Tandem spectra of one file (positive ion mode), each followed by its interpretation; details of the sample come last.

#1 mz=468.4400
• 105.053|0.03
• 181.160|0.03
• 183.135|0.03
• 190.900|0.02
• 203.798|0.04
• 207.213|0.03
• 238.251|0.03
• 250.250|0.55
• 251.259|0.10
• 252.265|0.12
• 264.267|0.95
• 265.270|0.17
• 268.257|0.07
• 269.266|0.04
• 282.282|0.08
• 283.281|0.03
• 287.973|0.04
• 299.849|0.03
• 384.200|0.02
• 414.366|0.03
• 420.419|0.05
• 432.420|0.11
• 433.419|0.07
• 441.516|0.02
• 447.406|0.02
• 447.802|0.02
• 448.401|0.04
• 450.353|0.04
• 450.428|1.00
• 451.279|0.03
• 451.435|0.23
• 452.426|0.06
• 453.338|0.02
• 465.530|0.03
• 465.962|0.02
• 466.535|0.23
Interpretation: Peaks explained: 450.428 C29H56NO2+, 264.267 C18H34N+, 250.250 C17H32N+. Ion C29H58NO3+, likely [M+H]+ of C29H57NO3; structure open. Likely class: Sphingolipids. Observed at 512 s.

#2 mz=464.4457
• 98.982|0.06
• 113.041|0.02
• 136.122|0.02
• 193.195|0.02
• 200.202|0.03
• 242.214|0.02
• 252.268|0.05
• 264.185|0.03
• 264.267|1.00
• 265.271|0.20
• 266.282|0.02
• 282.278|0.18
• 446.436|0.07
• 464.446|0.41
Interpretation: Fragment formulas: 446.436 C30H56NO+, 282.278 C18H36NO+, 264.267 C18H34N+, 252.268 C17H34N+. Composition C30H58NO2+; not identified further. Likely class: Sphingolipids. Observed at 528 s.

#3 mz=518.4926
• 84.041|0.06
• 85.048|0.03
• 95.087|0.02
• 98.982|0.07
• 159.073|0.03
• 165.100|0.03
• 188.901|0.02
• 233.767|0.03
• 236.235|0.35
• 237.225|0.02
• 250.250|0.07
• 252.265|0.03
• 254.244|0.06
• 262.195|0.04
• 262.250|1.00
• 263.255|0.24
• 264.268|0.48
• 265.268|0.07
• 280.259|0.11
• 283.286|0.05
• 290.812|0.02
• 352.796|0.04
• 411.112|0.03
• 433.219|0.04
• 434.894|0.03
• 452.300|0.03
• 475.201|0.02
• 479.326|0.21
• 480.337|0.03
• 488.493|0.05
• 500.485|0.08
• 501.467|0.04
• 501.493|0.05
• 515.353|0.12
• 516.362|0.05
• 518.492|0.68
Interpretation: Fragments: 500.485 C34H62NO+, 264.268 C18H34N+, 262.250 C18H32N+, 236.235 C16H30N+. Composition C34H64NO2+; not identified further. Likely class: Sphingolipids. Observed at 563 s.

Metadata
Sample origin: Homo sapiens
MS platform: maXis impact HD
Study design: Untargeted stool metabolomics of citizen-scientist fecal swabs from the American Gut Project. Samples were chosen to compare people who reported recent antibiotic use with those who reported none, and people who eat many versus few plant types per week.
Material: stool (fecal swab)
Method: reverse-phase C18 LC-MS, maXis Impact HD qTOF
Extract: 90% ethanol-water
Data set: American Gut Phase 1 - Metabolomics
MassIVE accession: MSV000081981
